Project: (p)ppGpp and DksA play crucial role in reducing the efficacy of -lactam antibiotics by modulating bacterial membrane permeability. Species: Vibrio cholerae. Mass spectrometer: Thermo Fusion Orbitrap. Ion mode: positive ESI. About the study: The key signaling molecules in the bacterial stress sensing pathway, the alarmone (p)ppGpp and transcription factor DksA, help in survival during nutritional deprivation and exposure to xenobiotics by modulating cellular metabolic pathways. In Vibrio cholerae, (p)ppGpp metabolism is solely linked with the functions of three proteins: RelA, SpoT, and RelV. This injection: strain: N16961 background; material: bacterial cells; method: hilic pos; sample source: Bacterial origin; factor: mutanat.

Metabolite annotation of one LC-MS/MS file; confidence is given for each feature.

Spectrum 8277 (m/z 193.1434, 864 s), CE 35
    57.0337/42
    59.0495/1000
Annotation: Composition C9H21O4+; not identified further. (p = 0.98).
Peaks:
- 57.0337: C3H5O+
- 59.0495: C3H7O+
Ranked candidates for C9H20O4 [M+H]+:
- 2-[2-(2-hydroxypropoxy)propoxy]propan-1-ol, CC(O)COC(C)COC(C)CO, p=30%
- 3-[3-(3-hydroxypropoxy)propoxy]propan-1-ol, OCCCOCCCOCCCO, p=10%
- CC(CO)OCCCOCCCO (in silico), p=3%
- something else, p=57%

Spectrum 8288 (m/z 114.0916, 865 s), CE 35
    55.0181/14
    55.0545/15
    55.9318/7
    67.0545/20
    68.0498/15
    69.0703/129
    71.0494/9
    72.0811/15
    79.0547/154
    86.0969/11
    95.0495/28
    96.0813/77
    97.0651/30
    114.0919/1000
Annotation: Composition C6H12NO+; not identified further. (p = 1.00).
Peaks:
- 55.0181: C3H3O+ loss of C3H9N
- 55.0545: C4H7+ loss of C2H5NO
- 67.0545: C5H7+ loss of CH5NO
- 68.0498: C4H6N+ loss of C2H6O
- 69.0703: C5H9+ loss of CH3NO
- 71.0494: C4H7O+ loss of C2H5N
- 72.0811: C4H10N+ loss of C2H2O
- 79.0547: C6H7+ loss of H2O + NH3
- 86.0969: C5H12N+ loss of CO
- 96.0813: C6H10N+ loss of H2O
- 97.0651: C6H9O+ loss of NH3
- 114.0919: precursor

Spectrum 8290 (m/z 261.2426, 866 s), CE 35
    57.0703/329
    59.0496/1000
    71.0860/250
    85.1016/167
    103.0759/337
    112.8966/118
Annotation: Likely formula C15H32O3 ([M+H]+, ion C15H33O3+). Likely class: Organooxygen compounds. (p = 0.97).
Peaks:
- 57.0703: C4H9+
- 59.0496: C3H7O+
- 71.0860: C5H11+
- 85.1016: C6H13+
- 103.0759: C5H11O2+
Ranked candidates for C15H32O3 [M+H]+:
- 1-[2-(2-methoxyethoxy)ethoxy]decane, CCCCCCCCCCOCCOCCOC, p=45%
- something else, p=55%

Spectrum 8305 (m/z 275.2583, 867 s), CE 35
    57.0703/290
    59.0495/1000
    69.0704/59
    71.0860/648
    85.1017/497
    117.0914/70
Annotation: Likely formula C16H34O3 ([M+H]+, ion C16H35O3+). (p = 0.99).
Peaks:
- 57.0703: C4H9+
- 59.0495: C3H7O+
- 69.0704: C5H9+
- 71.0860: C5H11+
- 85.1017: C6H13+
- 117.0914: C6H13O2+
Ranked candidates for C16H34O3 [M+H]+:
- 1-(1-decoxypropan-2-yloxy)propan-2-ol, CCCCCCCCCCOCC(C)OCC(C)O, p=11%
- CC(C)CCCC(C)CCOCC(C)OCC(C)O (in silico), p=8%
- something else, p=81%

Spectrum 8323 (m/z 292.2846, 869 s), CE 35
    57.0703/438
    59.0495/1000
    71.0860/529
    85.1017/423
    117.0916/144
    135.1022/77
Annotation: Likely formula C16H34O3 ([M+NH4]+, ion C16H38NO3+). (p = 0.95).
Peaks:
- 57.0703: C4H9+
- 59.0495: C3H7O+
- 71.0860: C5H11+
- 85.1017: C6H13+
- 117.0916: C6H13O2+
- 135.1022: C6H15O3+

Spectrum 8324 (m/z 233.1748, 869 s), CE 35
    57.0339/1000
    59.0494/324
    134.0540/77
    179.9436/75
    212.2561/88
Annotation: Composition C12H25O4+; not identified further. (p = 0.95).
Peaks:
- 57.0339: C3H5O+
- 59.0494: C3H7O+
Ranked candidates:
- Tetrapropylene glycol, CC(O)COC(C)COC(C)COC(C)CO as [M+H-H2O]+, p=5%
- CC=COCC(C)OCC(C)OCC(C)O as [M+H]+, p=4%
- CC=COC(C)COCC(C)OCC(C)O as [M+H]+ (in silico), p=4%
- something else, p=87%

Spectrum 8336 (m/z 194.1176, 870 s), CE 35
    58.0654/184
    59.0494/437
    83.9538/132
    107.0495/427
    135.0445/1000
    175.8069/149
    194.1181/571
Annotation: Composition C11H16NO2+; not identified further. (p = 1.00).
Peaks:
- 58.0654: C3H8N+
- 59.0494: C3H7O+
- 107.0495: C7H7O+ loss of C4H9NO
- 135.0445: C8H7O2+ loss of C3H9N
- 194.1181: precursor

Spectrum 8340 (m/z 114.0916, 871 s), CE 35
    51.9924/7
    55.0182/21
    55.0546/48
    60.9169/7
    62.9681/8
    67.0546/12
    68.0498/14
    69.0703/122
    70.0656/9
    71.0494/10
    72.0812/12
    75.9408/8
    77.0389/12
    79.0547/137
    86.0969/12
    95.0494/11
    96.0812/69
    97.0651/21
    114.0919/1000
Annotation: Composition C6H12NO+; not identified further. (p = 1.00).
Peaks:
- 55.0182: C3H3O+ loss of C3H9N
- 55.0546: C4H7+ loss of C2H5NO
- 67.0546: C5H7+ loss of CH5NO
- 68.0498: C4H6N+ loss of C2H6O
- 69.0703: C5H9+ loss of CH3NO
- 70.0656: C4H8N+ loss of C2H4O
- 71.0494: C4H7O+ loss of C2H5N
- 72.0812: C4H10N+ loss of C2H2O
- 79.0547: C6H7+ loss of H2O + NH3
- 86.0969: C5H12N+ loss of CO
- 96.0812: C6H10N+ loss of H2O
- 97.0651: C6H9O+ loss of NH3
- 114.0919: precursor

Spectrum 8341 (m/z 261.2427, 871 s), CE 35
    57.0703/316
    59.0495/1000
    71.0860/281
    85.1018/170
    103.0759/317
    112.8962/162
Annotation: Likely formula C15H32O3 ([M+H]+, ion C15H33O3+). Likely class: Organooxygen compounds. (p = 0.97).
Peaks:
- 57.0703: C4H9+
- 59.0495: C3H7O+
- 71.0860: C5H11+
- 85.1018: C6H13+
- 103.0759: C5H11O2+
Ranked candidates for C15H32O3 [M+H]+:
- 1-[2-(2-methoxyethoxy)ethoxy]decane, CCCCCCCCCCOCCOCCOC, p=45%
- something else, p=55%

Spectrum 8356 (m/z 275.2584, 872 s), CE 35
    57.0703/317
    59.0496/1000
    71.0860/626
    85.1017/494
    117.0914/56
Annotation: Likely formula C16H34O3 ([M+H]+, ion C16H35O3+). (p = 0.99).
Peaks:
- 57.0703: C4H9+
- 59.0496: C3H7O+
- 71.0860: C5H11+
- 85.1017: C6H13+
- 117.0914: C6H13O2+
Ranked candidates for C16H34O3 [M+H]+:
- 1-(1-decoxypropan-2-yloxy)propan-2-ol, CCCCCCCCCCOCC(C)OCC(C)O, p=11%
- CC(C)CCCC(C)CCOCC(C)OCC(C)O (in silico), p=8%
- something else, p=81%

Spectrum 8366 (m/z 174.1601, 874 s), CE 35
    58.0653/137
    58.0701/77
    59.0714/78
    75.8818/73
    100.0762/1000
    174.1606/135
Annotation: Likely formula C8H19N3O ([M+H]+, ion C8H20N3O+). Likely class: Carboxylic acids and derivatives. (p = 0.90).
Peaks:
- 58.0653: C3H8N+
- 100.0762: C5H10NO+ loss of C3H10N2
- 174.1606: precursor
Ranked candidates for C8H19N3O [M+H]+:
- N-[2-[2-aminoethyl(methyl)amino]ethyl]-N-methylacetamide, CC(=O)N(C)CCN(C)CCN, p=15%
- N-[2-[dimethylamino(methyl)amino]ethyl]-N-methylacetamide, CC(=O)N(C)CCN(C)N(C)C, p=7%
- something else, p=78%

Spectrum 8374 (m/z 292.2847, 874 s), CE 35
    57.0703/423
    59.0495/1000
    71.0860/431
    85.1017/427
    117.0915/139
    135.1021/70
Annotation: Likely formula C16H34O3 ([M+NH4]+, ion C16H38NO3+). (p = 0.95).
Peaks:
- 57.0703: C4H9+
- 59.0495: C3H7O+
- 71.0860: C5H11+
- 85.1017: C6H13+
- 117.0915: C6H13O2+
- 135.1021: C6H15O3+

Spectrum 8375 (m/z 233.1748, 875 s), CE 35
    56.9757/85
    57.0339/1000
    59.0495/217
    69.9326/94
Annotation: Composition C12H25O4+; not identified further. (p = 0.94).
Peaks:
- 57.0339: C3H5O+
- 59.0495: C3H7O+

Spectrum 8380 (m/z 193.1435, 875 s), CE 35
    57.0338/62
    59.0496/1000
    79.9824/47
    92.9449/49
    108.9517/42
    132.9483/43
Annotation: Composition C9H21O4+; not identified further. (p = 0.92).
Peaks:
- 57.0338: C3H5O+
- 59.0496: C3H7O+
Ranked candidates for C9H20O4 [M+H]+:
- 2-[2-(2-hydroxypropoxy)propoxy]propan-1-ol, CC(O)COC(C)COC(C)CO, p=26%
- CC(CO)OCCCOCCCO (in silico), p=4%
- CCOCCC(OCC)OCCO (in silico), p=3%
- something else, p=67%

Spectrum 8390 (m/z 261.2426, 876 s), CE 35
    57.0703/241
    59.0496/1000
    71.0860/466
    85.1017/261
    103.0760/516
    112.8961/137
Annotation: Likely formula C15H32O3 ([M+H]+, ion C15H33O3+). Likely class: Organooxygen compounds. (p = 0.97).
Peaks:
- 57.0703: C4H9+
- 59.0496: C3H7O+
- 71.0860: C5H11+
- 85.1017: C6H13+
- 103.0760: C5H11O2+
Ranked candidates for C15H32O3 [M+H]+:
- 1-[2-(2-methoxyethoxy)ethoxy]decane, CCCCCCCCCCOCCOCCOC, p=45%
- something else, p=55%

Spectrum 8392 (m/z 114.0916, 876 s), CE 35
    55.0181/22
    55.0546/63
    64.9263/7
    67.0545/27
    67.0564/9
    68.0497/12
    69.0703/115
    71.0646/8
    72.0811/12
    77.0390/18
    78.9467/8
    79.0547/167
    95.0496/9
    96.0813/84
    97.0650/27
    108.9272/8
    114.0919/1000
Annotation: Composition C6H12NO+; not identified further. (p = 1.00).
Peaks:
- 55.0181: C3H3O+ loss of C3H9N
- 55.0546: C4H7+ loss of C2H5NO
- 67.0545: C5H7+ loss of CH5NO
- 68.0497: C4H6N+ loss of C2H6O
- 69.0703: C5H9+ loss of CH3NO
- 72.0811: C4H10N+ loss of C2H2O
- 79.0547: C6H7+ loss of H2O + NH3
- 96.0813: C6H10N+ loss of H2O
- 97.0650: C6H9O+ loss of NH3
- 114.0919: precursor

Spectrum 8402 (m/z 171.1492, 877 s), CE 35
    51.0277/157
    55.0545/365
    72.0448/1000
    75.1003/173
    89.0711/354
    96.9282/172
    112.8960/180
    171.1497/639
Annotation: Likely formula C9H18N2O ([M+H]+, ion C9H19N2O+). (p = 0.93).
Peaks:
- 55.0545: C4H7+
- 72.0448: C3H6NO+ loss of C6H13N
- 89.0711: C3H9N2O+ loss of C6H10
- 171.1497: precursor
Ranked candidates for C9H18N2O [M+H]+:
- 3-Cyclohexyl-1,1-dimethylurea, CN(C)C(=O)NC1CCCCC1, p=25%
- something else, p=75%

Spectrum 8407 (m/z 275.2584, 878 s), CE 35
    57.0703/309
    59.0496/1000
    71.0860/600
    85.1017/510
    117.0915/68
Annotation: Likely formula C16H34O3 ([M+H]+, ion C16H35O3+). (p = 0.99).
Peaks:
- 57.0703: C4H9+
- 59.0496: C3H7O+
- 71.0860: C5H11+
- 85.1017: C6H13+
- 117.0915: C6H13O2+
Ranked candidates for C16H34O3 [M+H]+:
- 1-(1-decoxypropan-2-yloxy)propan-2-ol, CCCCCCCCCCOCC(C)OCC(C)O, p=11%
- CC(C)CCCC(C)CCOCC(C)OCC(C)O (in silico), p=8%
- something else, p=81%

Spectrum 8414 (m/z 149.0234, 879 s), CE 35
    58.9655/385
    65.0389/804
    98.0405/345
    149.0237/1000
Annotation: Composition C8H5O3+; not identified further. (p = 0.96).
Peaks:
- 65.0389: C5H5+ loss of C3O3
- 149.0237: precursor

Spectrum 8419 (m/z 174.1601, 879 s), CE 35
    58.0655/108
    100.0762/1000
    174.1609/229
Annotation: Likely formula C8H19N3O ([M+H]+, ion C8H20N3O+). Likely class: Carboxylic acids and derivatives. (p = 0.97).
Peaks:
- 58.0655: C3H8N+
- 100.0762: C5H10NO+ loss of C3H10N2
- 174.1609: precursor
